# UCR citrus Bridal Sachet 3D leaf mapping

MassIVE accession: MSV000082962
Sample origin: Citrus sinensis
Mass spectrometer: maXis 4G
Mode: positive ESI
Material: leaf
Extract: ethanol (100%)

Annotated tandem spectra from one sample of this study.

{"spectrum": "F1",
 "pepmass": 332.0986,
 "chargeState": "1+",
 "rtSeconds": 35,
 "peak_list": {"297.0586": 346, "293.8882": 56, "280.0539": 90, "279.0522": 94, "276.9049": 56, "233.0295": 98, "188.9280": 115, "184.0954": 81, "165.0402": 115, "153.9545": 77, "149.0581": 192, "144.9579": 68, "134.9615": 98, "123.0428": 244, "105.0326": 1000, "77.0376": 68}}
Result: Ion C13H18NO9+, likely [M+NH4]+ of C13H14O9; structure open. (p = 0.94).
Peak assignments: 297.0586 C13H13O8+ (H2O + NH3 lost); 233.0295 C8H9O8+ (C5H9NO lost); 184.0954 C9H14NO3+; 165.0402 C5H9O6+; 149.0581 C9H9O2+; 123.0428 C7H7O2+; 105.0326 C7H5O+; 77.0376 C6H5+
Chance of each structure for C13H14O9 [M+NH4]+: 2-benzoyloxy-3,4,5-trihydroxyhexanedioic acid, O=C(OC(C(=O)O)C(O)C(O)C(O)C(=O)O)c1ccccc1 (50%); O=C(OC(C(O)C(=O)O)C(O)C(O)C(=O)O)c1ccccc1 (in silico) (4%); not listed (46%)

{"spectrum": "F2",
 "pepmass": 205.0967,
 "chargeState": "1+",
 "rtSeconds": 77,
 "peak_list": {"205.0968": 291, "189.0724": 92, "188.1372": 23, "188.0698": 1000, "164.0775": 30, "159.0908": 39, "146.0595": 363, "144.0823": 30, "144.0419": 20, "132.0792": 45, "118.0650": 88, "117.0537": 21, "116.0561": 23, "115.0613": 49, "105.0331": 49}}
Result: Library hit: Tryptophan; C11H12N2O2; [M+H]+; NC(Cc1c[nH]c2ccccc12)C(=O)O. Could also be O=C(O)CNCc1c[nH]c2ccccc12.
Peak assignments: 205.0968 precursor; 188.0698 C11H10NO2+ (NH3 lost); 159.0908 C10H11N2+ (CH2O2 lost); 146.0595 C9H8NO+ (C2H5NO lost); 132.0792 C9H10N+ (C2H3NO2 lost); 118.0650 C8H8N+ (C3H5NO2 lost)

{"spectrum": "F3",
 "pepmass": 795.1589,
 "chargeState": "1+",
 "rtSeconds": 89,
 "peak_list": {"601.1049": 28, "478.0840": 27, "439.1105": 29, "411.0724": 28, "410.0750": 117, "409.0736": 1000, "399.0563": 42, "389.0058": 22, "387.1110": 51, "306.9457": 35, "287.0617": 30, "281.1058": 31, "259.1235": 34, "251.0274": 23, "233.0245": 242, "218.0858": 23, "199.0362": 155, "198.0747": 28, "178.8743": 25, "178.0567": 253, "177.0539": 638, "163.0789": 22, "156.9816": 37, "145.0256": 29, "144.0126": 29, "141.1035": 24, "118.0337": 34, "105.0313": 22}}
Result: Ion formula C32H36NaO22+; adduct and structure open. (p = 0.97).
Peak assignments: 199.0362 C10H8NaO3+; 177.0539 C10H9O3+

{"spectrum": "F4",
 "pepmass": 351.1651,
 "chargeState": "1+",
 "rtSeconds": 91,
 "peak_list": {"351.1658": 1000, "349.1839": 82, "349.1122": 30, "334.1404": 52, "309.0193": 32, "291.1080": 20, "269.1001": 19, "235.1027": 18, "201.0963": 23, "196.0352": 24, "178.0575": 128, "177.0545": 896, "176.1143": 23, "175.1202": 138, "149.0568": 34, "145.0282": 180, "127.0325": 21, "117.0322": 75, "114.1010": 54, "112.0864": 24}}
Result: Ion C16H23N4O5+, likely [M+H]+ of C16H22N4O5; structure open. Class: Carboxylic acids and derivatives. (p = 0.95).
Peak assignments: 351.1658 precursor; 334.1404 C16H20N3O5+ (NH3 lost); 177.0545 C10H9O3+; 145.0282 C9H5O2+; 117.0322 C8H5O+; 114.1010 C5H12N3+
Chance of each structure for C16H22N4O5 [M+H]+: COc1cc(C=CC(=O)NC(CCCNC(=N)N)C(=O)O)ccc1O (in silico) (20%); COc1ccc(C=CC(=O)NC(CCCN=C(N)N)C(=O)O)cc1O (6%); not listed (74%)

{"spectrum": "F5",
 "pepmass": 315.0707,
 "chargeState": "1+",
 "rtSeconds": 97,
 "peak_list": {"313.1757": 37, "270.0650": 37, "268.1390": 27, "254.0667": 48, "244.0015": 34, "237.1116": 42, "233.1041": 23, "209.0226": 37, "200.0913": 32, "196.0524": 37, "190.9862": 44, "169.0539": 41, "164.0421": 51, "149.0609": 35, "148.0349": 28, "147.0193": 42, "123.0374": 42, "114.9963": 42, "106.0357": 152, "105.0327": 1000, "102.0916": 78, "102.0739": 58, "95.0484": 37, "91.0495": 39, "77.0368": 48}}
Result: Ion formula C13H15O9+; adduct and structure open. This ion alone may not settle the call. (p = 0.96).
Peak assignments: 105.0327 C7H5O+; 77.0368 C6H5+

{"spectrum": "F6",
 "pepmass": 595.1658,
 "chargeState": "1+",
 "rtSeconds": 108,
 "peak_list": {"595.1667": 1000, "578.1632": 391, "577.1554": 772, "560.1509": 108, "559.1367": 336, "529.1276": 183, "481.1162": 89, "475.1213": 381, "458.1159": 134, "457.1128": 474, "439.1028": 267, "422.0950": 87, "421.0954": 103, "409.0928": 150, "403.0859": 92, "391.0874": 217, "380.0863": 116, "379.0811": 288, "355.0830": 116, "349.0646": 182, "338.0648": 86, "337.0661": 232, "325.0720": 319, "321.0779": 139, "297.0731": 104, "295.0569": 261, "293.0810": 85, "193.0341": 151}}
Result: C27H30O15, [M+H]+: Vicenin 2 or an isomer (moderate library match). O=c1cc(-c2ccc(O)cc2)oc2c(C3OC(CO)C(O)C(O)C3O)c(O)c(C3OC(CO)C(O)C(O)C3O)c(O)c12. (Phenylpropanoids and polyketides > Flavonoids).
Peak assignments: 595.1667 precursor; 577.1554 C27H29O14+ (H2O lost); 481.1162 C18H25O15+; 475.1213 C23H23O11+; 439.1028 C16H23O14+; 421.0954 C16H21O13+; 409.0928 C15H21O13+; 403.0859 C16H19O12+; 325.0720 C18H13O6+; 321.0779 C12H17O10+; 295.0569 C17H11O5+

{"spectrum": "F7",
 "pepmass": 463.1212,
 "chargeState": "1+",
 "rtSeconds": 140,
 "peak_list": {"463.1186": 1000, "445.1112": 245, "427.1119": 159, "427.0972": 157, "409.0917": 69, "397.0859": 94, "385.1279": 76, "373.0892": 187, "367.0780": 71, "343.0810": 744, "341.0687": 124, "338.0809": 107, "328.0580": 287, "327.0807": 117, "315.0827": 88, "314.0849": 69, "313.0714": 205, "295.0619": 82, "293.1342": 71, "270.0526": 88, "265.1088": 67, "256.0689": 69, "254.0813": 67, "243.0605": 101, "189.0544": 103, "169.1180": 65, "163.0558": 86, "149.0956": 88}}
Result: Ion formula C22H23O11+; adduct and structure open. (p = 0.95).
Peak assignments: 463.1186 precursor; 445.1112 C22H21O10+ (H2O lost); 427.0972 C22H19O9+ (2 H2O lost); 409.0917 C22H17O8+ (3 H2O lost); 385.1279 C21H21O7+ (CH2O4 lost); 373.0892 C19H17O8+ (C3H6O3 lost); 367.0780 C20H15O7+ (C2H8O4 lost); 343.0810 C18H15O7+; 315.0827 C17H15O6+; 313.0714 C17H13O6+; 295.0619 C17H11O5+; 189.0544 C11H9O3+; 149.0956 C10H13O+

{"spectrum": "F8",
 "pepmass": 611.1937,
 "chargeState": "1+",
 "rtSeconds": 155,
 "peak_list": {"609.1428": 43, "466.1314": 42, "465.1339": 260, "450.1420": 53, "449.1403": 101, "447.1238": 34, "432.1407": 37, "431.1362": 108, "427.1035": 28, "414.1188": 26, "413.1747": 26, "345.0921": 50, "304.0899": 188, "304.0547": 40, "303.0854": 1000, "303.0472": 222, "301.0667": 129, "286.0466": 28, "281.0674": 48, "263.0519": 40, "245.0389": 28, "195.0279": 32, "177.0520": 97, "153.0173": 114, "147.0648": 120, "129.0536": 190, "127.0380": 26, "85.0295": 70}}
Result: Formula C28H34O15, ion [M+H]+. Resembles Hesperidin (O1C(COC2OC(C)C(O)C(O)C2O)C(O)C(O)C(O)C1Oc1cc(O)c2c(c1)OC(c1ccc(OC)c(O)c1)CC2=O) but not peak for peak; possibly an isomer. Ambiguous: Neohesperidin (COc1ccc(C2CC(=O)c3c(O)cc(OC4OC(CO)C(O)C(O)C4OC4OC(C)C(O)C(O)C4O)cc3O2)cc1O) fits too.
Peak assignments: 465.1339 C22H25O11+; 449.1403 C22H25O10+; 447.1238 C22H23O10+; 303.0854 C16H15O6+; 263.0519 C13H11O6+; 195.0279 C9H7O5+; 153.0173 C7H5O4+; 147.0648 C6H11O4+; 129.0536 C6H9O3+; 85.0295 C4H5O2+

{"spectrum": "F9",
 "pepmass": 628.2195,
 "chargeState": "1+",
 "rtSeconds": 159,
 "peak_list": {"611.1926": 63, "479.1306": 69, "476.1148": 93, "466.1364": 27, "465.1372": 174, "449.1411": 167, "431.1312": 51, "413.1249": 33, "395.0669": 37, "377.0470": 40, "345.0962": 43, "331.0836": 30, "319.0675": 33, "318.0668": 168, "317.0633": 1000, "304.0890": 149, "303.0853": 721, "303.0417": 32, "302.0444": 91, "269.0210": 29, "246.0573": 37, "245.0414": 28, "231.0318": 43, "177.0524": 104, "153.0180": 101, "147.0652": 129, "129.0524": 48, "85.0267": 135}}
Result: Hesperidin, COc1ccc(C2CC(=O)c3c(O)cc(OC4OC(COC5OC(C)C(O)C(O)C5O)C(O)C(O)C4O)cc3O2)cc1O or a close isomer (C28H34O15, [M+NH4]+). (p = 0.95).
Peak assignments: 611.1926 C28H35O15+ (NH3 lost); 479.1306 C26H23O9+; 465.1372 C22H25O11+; 449.1411 C22H25O10+; 431.1312 C22H23O9+; 377.0470 C17H13O10+; 345.0962 C18H17O7+; 317.0633 C16H13O7+; 303.0853 C16H15O6+; 231.0318 C5H11O10+; 177.0524 C10H9O3+; 153.0180 C7H5O4+; 147.0652 C6H11O4+; 85.0267 C4H5O2+
Chance of each structure for C28H34O15 [M+NH4]+: Hesperidin, COc1ccc(C2CC(=O)c3c(O)cc(OC4OC(COC5OC(C)C(O)C(O)C5O)C(O)C(O)C4O)cc3O2)cc1O (19%); Neohesperidin, COc1ccc(C2CC(=O)c3c(O)cc(OC4OC(CO)C(O)C(O)C4OC4OC(C)C(O)C(O)C4O)cc3O2)cc1O (4%); not listed (77%)

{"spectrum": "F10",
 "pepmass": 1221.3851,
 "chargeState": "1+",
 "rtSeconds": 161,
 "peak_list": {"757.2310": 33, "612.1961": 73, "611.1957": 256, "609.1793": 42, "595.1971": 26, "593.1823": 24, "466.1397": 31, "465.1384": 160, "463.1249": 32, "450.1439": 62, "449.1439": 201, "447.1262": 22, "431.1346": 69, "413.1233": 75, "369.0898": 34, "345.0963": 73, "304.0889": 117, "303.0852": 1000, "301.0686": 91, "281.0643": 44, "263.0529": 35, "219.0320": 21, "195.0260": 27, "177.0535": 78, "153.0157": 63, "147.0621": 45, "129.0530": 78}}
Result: Ion formula C56H69O30+; adduct and structure open. (p = 1.00).
Peak assignments: 465.1384 C22H25O11+; 449.1439 C22H25O10+; 413.1233 C22H21O8+; 345.0963 C18H17O7+; 303.0852 C16H15O6+; 301.0686 C16H13O6+; 281.0643 C13H13O7+; 177.0535 C10H9O3+; 129.0530 C6H9O3+
Chance of each structure for C28H34O15 [2M+H]+: Hesperidin, COc1ccc(C2CC(=O)c3c(O)cc(OC4OC(COC5OC(C)C(O)C(O)C5O)C(O)C(O)C4O)cc3O2)cc1O (30%); Neohesperidin, COc1ccc(C2CC(=O)c3c(O)cc(OC4OC(CO)C(O)C(O)C4OC4OC(C)C(O)C(O)C4O)cc3O2)cc1O (15%); Clematin, COc1cc(C2CC(=O)c3c(O)cc(OC4OC(COC5OC(C)C(O)C(O)C5O)C(O)C(O)C4O)cc3O2)ccc1O (4%); not listed (51%)

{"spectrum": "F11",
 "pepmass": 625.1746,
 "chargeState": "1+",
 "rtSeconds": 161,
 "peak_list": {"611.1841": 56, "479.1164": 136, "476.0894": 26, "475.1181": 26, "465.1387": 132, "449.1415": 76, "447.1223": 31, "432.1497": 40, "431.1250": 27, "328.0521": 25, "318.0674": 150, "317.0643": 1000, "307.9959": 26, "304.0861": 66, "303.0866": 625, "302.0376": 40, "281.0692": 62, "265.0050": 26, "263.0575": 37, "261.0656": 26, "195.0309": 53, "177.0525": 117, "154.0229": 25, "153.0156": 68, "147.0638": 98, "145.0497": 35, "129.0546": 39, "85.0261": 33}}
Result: Ion formula C28H33O16+; adduct and structure open. (p = 1.00).
Peak assignments: 479.1164 C22H23O12+; 465.1387 C22H25O11+; 449.1415 C22H25O10+; 317.0643 C16H13O7+; 303.0866 C16H15O6+; 177.0525 C10H9O3+; 147.0638 C6H11O4+

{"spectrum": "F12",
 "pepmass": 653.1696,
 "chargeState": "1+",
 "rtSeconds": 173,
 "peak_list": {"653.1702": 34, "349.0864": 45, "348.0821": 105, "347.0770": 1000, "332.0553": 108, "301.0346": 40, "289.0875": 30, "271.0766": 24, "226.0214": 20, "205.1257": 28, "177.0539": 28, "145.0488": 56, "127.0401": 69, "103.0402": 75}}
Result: Ion formula C29H33O17+; adduct and structure open. (p = 1.00).
Peak assignments: 653.1702 precursor; 347.0770 C17H15O8+; 301.0346 C15H9O7+; 145.0488 C6H9O4+

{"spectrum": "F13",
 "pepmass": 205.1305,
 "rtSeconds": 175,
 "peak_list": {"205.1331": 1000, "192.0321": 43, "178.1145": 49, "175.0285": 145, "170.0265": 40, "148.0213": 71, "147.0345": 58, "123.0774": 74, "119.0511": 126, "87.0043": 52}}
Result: No confident match or formula.

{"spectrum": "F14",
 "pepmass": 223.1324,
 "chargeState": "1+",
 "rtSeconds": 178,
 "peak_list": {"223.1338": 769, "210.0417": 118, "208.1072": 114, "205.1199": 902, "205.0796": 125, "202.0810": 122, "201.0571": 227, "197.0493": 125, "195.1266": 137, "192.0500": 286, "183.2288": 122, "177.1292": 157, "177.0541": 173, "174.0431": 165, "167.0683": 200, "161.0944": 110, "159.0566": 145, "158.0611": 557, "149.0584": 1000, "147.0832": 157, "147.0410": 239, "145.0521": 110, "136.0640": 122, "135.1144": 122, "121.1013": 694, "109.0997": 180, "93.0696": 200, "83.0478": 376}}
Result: Ion formula C13H19O3+; adduct and structure open. (p = 0.96).
Peak assignments: 223.1338 precursor; 205.1199 C13H17O2+ (H2O lost); 167.0683 C9H11O3+ (C4H8 lost); 161.0944 C11H13O+ (C2H6O2 lost); 149.0584 C9H9O2+ (C4H10O lost); 121.1013 C9H13+; 109.0997 C8H13+; 93.0696 C7H9+; 83.0478 C5H7O+

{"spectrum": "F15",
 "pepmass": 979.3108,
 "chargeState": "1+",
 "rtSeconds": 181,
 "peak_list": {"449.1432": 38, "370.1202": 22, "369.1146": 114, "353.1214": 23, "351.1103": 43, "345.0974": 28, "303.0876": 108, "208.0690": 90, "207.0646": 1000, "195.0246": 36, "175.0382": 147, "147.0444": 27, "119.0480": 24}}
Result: Ion formula C45H55O24+; adduct and structure open. (p = 0.99).
Peak assignments: 369.1146 C17H21O9+; 351.1103 C10H23O13+; 303.0876 C16H15O6+; 207.0646 C11H11O4+; 175.0382 C10H7O3+

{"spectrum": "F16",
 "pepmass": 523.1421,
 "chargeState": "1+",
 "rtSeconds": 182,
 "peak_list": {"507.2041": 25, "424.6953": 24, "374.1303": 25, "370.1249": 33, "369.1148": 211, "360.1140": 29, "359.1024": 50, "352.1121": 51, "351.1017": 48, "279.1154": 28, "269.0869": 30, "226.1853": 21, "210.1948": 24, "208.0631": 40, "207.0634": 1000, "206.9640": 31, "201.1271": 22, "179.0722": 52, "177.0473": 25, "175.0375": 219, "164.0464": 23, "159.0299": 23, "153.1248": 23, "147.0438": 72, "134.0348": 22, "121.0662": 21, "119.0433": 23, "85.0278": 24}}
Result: Ion C24H27O13+, likely [M+H]+ of C24H26O13; structure open. Class: Organooxygen compounds. (p = 0.94).
Peak assignments: 369.1148 C17H21O9+; 207.0634 C11H11O4+; 175.0375 C10H7O3+; 147.0438 C9H7O2+

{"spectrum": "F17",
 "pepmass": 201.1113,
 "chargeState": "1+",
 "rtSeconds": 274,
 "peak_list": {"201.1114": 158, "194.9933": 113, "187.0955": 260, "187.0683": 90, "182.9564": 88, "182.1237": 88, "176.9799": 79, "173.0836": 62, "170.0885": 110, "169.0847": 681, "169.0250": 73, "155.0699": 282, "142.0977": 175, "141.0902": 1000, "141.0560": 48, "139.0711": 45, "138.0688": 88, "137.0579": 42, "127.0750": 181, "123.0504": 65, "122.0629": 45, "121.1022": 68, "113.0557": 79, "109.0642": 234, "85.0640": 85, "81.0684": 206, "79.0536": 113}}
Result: Ion C10H17O4+, likely [M+H]+ of C10H16O4; structure open. (p = 0.94).
Peak assignments: 201.1114 precursor; 187.0955 C9H15O4+ (CH2 lost); 169.0847 C9H13O3+ (CH4O lost); 155.0699 C8H11O3+ (C2H6O lost); 141.0902 C8H13O2+ (C2H4O2 lost); 137.0579 C8H9O2+ (C2H8O2 lost); 127.0750 C7H11O2+ (C3H6O2 lost); 121.1022 C9H13+ (CH4O4 lost); 109.0642 C7H9O+ (C3H8O3 lost); 85.0640 C5H9O+; 81.0684 C6H9+; 79.0536 C6H7+
Chance of each structure for C10H16O4 [M+H]+: dimethyl cyclohexanedicarboxylate, COC(=O)C1CCC(C(=O)OC)CC1 (21%); dimethyl cyclohexane-1,1-dicarboxylate, COC(=O)C1(C(=O)OC)CCCCC1 (8%); dimethyl (1R,2R)-cyclohexane-1,2-dicarboxylate, COC(=O)C1CCCCC1C(=O)OC (4%); dimethyl 3-methylcyclopentane-1,1-dicarboxylate, COC(=O)C1(C(=O)OC)CCC(C)C1 (4%); not listed (63%)

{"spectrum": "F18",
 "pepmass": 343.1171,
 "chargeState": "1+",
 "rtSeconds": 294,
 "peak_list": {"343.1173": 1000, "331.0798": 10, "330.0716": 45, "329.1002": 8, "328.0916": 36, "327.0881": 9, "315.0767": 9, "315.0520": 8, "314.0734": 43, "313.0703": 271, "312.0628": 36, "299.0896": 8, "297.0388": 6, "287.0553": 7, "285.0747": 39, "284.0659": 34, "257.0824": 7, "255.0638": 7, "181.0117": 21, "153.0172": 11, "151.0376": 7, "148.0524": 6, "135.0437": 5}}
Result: Level 3: C19H18O6 | [M+H]+ | 6-Demethoxytangeretin or isomer | c1cc(-c2cc(=O)c3c(OC)cc(OC)c(OC)c3o2)ccc1OC. Compound class: Phenylpropanoids and polyketides / Flavonoids.
Peak assignments: 343.1173 precursor; 327.0881 C18H15O6+ (CH4 lost); 313.0703 C17H13O6+ (C2H6 lost); 299.0896 C17H15O5+ (C2H4O lost); 285.0747 C16H13O5+ (C3H6O lost); 257.0824 C15H13O4+ (C4H6O2 lost); 181.0117 C8H5O5+; 153.0172 C7H5O4+; 135.0437 C8H7O2+

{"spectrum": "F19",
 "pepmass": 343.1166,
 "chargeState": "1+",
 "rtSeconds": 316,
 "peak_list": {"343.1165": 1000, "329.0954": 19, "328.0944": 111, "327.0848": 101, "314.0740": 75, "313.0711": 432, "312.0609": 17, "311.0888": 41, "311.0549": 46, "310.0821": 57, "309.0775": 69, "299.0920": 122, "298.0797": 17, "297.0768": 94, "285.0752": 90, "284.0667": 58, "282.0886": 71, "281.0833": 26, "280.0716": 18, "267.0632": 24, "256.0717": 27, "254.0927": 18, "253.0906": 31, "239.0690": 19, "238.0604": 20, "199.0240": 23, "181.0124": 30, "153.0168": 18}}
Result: Neutral formula C19H18O6 ([M+H]+); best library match Scutellarein tetramethyl ether, SMILES COc1ccc(-c2cc(=O)c3c(OC)c(OC)c(OC)cc3o2)cc1.
Peak assignments: 343.1165 precursor; 327.0848 C18H15O6+ (CH4 lost); 313.0711 C17H13O6+ (C2H6 lost); 311.0888 C18H15O5+ (CH4O lost); 309.0775 C18H13O5+ (CH6O lost); 299.0920 C17H15O5+ (C2H4O lost); 297.0768 C17H13O5+ (C2H6O lost); 285.0752 C16H13O5+ (C3H6O lost); 267.0632 C16H11O4+ (C3H8O2 lost); 239.0690 C15H11O3+; 199.0240 C8H7O6+; 181.0124 C8H5O5+; 153.0168 C7H5O4+

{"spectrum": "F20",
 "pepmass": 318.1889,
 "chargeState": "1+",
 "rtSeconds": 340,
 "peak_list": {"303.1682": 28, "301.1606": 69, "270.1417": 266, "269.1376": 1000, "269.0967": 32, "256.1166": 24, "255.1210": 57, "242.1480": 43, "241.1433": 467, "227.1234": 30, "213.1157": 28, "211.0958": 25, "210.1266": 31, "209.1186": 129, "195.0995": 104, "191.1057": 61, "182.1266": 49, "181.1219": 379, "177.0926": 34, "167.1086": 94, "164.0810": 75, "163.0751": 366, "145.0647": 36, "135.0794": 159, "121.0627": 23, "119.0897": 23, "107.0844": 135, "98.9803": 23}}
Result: Ion C15H28NO6+, likely [M+NH4]+ of C15H24O6; structure open. (p = 0.94).
Peak assignments: 301.1606 C15H25O6+ (NH3 lost); 269.1376 C14H21O5+ (CH7NO lost); 255.1210 C13H19O5+ (C2H9NO lost); 241.1433 C13H21O4+ (C2H7NO2 lost); 191.1057 C12H15O2+; 181.1219 C11H17O2+; 163.0751 C10H11O2+; 135.0794 C9H11O+; 107.0844 C8H11+

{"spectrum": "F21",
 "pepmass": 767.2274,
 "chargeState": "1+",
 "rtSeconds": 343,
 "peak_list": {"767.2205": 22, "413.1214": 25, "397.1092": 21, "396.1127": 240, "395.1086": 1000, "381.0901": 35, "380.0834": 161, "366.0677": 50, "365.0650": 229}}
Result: Ion formula C40H40NaO14+; adduct and structure open. (p = 1.00)

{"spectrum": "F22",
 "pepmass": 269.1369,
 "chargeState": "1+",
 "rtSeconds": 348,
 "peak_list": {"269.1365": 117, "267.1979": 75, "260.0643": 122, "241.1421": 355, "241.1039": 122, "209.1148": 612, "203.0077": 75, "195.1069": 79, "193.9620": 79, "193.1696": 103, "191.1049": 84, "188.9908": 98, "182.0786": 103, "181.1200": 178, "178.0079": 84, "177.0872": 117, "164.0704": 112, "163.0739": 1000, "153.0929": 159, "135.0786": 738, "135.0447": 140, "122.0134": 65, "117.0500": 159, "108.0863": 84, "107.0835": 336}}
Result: Ion formula C14H21O5+; adduct and structure open. (p = 1.00).
Peak assignments: 269.1365 precursor; 241.1421 C13H21O4+ (CO lost); 241.1039 C12H17O5+ (C2H4 lost); 209.1148 C12H17O3+ (C2H4O2 lost); 191.1049 C12H15O2+ (C2H6O3 lost); 181.1200 C11H17O2+ (C3H4O3 lost); 163.0739 C10H11O2+; 135.0786 C9H11O+; 135.0447 C8H7O2+
